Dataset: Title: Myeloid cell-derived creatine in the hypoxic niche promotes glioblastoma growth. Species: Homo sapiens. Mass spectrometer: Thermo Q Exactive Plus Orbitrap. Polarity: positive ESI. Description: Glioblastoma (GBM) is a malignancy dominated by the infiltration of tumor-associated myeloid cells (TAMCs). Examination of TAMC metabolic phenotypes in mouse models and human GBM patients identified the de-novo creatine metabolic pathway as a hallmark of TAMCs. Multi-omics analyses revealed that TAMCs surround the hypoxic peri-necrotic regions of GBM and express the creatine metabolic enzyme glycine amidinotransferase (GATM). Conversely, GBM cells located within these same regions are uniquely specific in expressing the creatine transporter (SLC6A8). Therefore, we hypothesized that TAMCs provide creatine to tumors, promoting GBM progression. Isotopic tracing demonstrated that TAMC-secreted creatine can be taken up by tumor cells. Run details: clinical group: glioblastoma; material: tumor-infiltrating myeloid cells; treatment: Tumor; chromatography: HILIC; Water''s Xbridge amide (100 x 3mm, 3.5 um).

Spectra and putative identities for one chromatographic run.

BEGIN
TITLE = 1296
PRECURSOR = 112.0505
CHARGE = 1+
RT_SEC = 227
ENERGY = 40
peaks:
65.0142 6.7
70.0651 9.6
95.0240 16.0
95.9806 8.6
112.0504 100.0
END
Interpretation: Likely formula C4H5N3O ([M+H]+, ion C4H6N3O+). (p = 0.94).
Structure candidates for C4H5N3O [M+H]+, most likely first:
Cytosine, N=c1ccnc(O)[nH]1: 27%
none of these: 73%
Annotated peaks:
65.0142: C3HN2+
95.0240: C4H3N2O+
112.0504: C4H6N3O+ (precursor)

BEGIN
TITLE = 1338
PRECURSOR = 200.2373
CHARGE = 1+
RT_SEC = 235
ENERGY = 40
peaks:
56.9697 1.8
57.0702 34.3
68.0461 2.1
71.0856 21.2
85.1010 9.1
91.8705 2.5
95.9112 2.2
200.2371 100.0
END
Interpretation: The ion is C13H30N+. (p = 1.00).
Annotated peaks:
57.0702: C4H9+
71.0856: C5H11+
85.1010: C6H13+
200.2371: C13H30N+ (precursor)

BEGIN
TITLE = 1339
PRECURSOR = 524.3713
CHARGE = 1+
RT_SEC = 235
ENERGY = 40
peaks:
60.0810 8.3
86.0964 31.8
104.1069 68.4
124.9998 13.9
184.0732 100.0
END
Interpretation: LPC 18:0, C26H54NO7P, [M+H]+; lysophosphatidylcholine by its class-specific fragments.
Annotated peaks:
60.0810: C3H10N+
86.0964: C5H12N+
104.1069: C5H14NO+
124.9998: C2H6O4P+
184.0732: C5H15NO4P+

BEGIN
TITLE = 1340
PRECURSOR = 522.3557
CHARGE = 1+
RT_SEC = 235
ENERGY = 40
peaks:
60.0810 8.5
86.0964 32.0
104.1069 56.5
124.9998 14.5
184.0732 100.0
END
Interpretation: lysophosphatidylcholine; LPC 18:1; C26H52NO7P; [M+H]+.
Annotated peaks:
60.0810: C3H10N+
86.0964: C5H12N+
104.1069: C5H14NO+
124.9998: C2H6O4P+
184.0732: C5H15NO4P+

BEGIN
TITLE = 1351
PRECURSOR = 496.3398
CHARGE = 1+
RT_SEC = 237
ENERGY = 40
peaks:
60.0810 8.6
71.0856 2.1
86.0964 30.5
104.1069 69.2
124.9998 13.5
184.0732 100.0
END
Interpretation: lysophosphatidylcholine; LPC 16:0; C24H50NO7P; [M+H]+. Branching and the place of the chain on the backbone are not determined.
Annotated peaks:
60.0810: C3H10N+
86.0964: C5H12N+
104.1069: C5H14NO+
124.9998: C2H6O4P+
184.0732: C5H15NO4P+

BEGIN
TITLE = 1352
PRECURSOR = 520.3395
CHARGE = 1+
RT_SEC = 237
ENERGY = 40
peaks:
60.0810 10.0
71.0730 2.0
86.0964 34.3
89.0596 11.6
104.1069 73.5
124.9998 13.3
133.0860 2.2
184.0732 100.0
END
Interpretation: lysophosphatidylcholine; LPC 18:2; C26H50NO7P; [M+H]+.
Annotated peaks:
60.0810: C3H10N+
86.0964: C5H12N+
104.1069: C5H14NO+
124.9998: C2H6O4P+
184.0732: C5H15NO4P+

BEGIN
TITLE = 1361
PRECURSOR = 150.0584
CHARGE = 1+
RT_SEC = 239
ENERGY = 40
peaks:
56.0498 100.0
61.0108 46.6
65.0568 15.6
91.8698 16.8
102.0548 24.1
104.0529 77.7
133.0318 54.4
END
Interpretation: Putatively Methionine (C5H11NO2S, [M+H]+): CSCCC(N)C(=O)O.
Annotated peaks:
56.0498: C3H6N+
61.0108: C2H5S+
102.0548: C4H8NO2+
104.0529: C4H10NS+
133.0318: C5H9O2S+

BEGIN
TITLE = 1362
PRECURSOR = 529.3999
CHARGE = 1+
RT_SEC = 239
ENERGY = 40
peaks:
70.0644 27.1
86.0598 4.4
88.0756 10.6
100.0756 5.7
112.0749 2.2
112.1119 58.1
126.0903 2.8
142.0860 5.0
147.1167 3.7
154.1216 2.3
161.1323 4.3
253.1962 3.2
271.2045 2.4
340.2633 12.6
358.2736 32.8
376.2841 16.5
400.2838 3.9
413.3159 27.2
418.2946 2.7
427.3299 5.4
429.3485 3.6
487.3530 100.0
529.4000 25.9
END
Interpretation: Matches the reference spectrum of Rocuronium. Formula C32H53N2O4, ion [M]+, structure C=CC[N+]1(C2CC3C4CCC5CC(O)C(N6CCOCC6)CC5(C)C4CCC3(C)C2OC(C)=O)CCCC1. Stereochemistry is not determined.
Annotated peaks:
70.0644: C4H8N+ pyrrolinium (proline/pyrrolidine immonium)
86.0598: C4H8NO+ (piece *N1CCOCC1)
88.0756: C4H10NO+ (piece *N1CCOCC1)
100.0756: C5H10NO+ methylene-morpholinium
112.1119: C7H14N+
126.0903: C7H12NO+
142.0860: C7H12NO2+
147.1167: C11H15+
154.1216: C9H16NO+
161.1323: C12H17+
340.2633: C23H34NO+
358.2736: C23H36NO2+
376.2841: C23H38NO3+
400.2838: C25H38NO3+
413.3159: C26H41N2O2+
429.3485: C27H45N2O2+
487.3530: C29H47N2O4+
529.4000: C32H53N2O4+ (precursor)

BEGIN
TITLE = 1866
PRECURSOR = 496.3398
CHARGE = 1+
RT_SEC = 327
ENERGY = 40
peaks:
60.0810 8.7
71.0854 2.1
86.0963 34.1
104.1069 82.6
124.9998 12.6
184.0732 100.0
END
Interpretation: LPC 16:0, C24H50NO7P, [M+H]+; lysophosphatidylcholine by its class-specific fragments.
Annotated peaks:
60.0810: C3H10N+
86.0963: C5H12N+
104.1069: C5H14NO+
124.9998: C2H6O4P+
184.0732: C5H15NO4P+

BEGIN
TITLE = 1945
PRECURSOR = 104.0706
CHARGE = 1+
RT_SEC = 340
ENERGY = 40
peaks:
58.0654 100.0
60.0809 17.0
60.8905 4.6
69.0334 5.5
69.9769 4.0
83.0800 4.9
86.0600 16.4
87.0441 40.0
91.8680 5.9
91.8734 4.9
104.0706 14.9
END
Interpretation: Likely formula C4H9NO2 ([M+H]+, ion C4H10NO2+). (p = 0.87).
Annotated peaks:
58.0654: C3H8N+
60.0809: C3H10N+
69.0334: C4H5O+
86.0600: C4H8NO+
87.0441: C4H7O2+
104.0706: C4H10NO2+ (precursor)

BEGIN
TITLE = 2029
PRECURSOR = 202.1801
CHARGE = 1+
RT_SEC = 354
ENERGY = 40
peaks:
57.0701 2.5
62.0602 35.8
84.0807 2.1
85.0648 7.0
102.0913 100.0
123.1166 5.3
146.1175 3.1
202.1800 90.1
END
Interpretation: Neutral formula C11H23NO2 ([M+H]+); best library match 4-Hydroxy-1-(2-hydroxyethyl)-2,2,6,6-tetramethylpiperidine, SMILES CC1(C)CC(O)CC(C)(C)N1CCO.
Annotated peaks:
62.0602: C2H8NO+
84.0807: C5H10N+ tetrahydropyridinium (piperidine type)
85.0648: C5H9O+
102.0913: C5H12NO+
123.1166: C9H15+
146.1175: C7H16NO2+
202.1800: C11H24NO2+ (precursor)

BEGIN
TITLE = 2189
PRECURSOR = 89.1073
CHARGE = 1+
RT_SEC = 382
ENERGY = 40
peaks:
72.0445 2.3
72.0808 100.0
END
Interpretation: Likely formula C4H12N2 ([M+H]+, ion C4H13N2+). (p = 0.87).
Structure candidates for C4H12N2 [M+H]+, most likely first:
Putrescine, NCCCCN: 30%
none of these: 70%
Annotated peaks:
72.0808: C4H10N+

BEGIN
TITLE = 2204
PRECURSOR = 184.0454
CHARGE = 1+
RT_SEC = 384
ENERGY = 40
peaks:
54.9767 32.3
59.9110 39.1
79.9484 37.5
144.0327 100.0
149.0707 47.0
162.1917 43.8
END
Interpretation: No annotation.

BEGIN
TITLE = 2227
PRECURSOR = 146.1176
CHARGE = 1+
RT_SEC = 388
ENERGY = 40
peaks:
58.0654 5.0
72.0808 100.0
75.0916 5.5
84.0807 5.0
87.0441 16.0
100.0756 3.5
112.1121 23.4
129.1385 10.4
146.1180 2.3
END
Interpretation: The ion is C7H16NO2+. (p = 1.00).
Annotated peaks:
58.0654: C3H8N+
72.0808: C4H10N+
84.0807: C5H10N+
87.0441: C4H7O2+
146.1180: C7H16NO2+ (precursor)

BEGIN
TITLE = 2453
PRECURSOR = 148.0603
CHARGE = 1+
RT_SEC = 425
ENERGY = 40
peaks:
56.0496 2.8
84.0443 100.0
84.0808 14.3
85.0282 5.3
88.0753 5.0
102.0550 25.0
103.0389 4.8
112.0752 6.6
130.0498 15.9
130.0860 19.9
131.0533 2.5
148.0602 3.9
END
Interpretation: [M+H]+ of C5H9NO4. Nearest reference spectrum glutamic acid, OC(=O)CCC(N)C(=O)O; the fit is partial, so an isomer is as likely.
Annotated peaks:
56.0496: C3H6N+
84.0443: C4H6NO+
85.0282: C4H5O2+
102.0550: C4H8NO2+
130.0498: C5H8NO3+
148.0602: C5H10NO4+ (precursor)

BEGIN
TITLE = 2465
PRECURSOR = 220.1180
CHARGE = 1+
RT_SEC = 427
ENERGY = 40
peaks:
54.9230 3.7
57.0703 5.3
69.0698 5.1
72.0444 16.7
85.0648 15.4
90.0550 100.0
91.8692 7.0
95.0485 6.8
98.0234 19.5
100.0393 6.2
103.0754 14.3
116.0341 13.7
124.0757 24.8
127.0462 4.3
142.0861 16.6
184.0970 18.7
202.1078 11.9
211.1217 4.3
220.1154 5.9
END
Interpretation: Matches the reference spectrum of pantothenic acid. Formula C9H17NO5, ion [M+H]+, structure CC(C)(CO)C(O)C(=O)NCCC(=O)O.
Annotated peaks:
72.0444: C3H6NO+
85.0648: C5H9O+
90.0550: C3H8NO2+
95.0485: C6H7O+
98.0234: C4H4NO2+
116.0341: C4H6NO3+ (piece *C(=O)NCCC(=O)O)
124.0757: C7H10NO+
142.0861: C7H12NO2+
184.0970: C9H14NO3+
202.1078: C9H16NO4+
220.1154: C9H18NO5+ (precursor)

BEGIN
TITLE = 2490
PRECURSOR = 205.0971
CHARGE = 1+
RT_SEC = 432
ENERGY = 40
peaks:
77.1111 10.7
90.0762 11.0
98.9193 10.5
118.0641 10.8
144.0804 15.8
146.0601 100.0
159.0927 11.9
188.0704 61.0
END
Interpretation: [M+H]+ of Tryptophan (C11H12N2O2); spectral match. NC(Cc1c[nH]c2ccccc12)C(=O)O Ambiguous: O=C(O)CNCc1c[nH]c2ccccc12 fits too.
Annotated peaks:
118.0641: C8H8N+
144.0804: C10H10N+
146.0601: C9H8NO+
188.0704: C11H10NO2+

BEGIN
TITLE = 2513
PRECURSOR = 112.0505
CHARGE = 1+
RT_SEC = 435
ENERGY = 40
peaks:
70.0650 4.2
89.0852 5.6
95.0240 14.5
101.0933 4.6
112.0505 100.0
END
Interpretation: Likely formula C4H5N3O ([M+H]+, ion C4H6N3O+). (p = 0.92).
Structure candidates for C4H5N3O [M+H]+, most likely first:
Cytosine, N=c1ccnc(O)[nH]1: 27%
none of these: 73%
Annotated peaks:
95.0240: C4H3N2O+
112.0505: C4H6N3O+ (precursor)
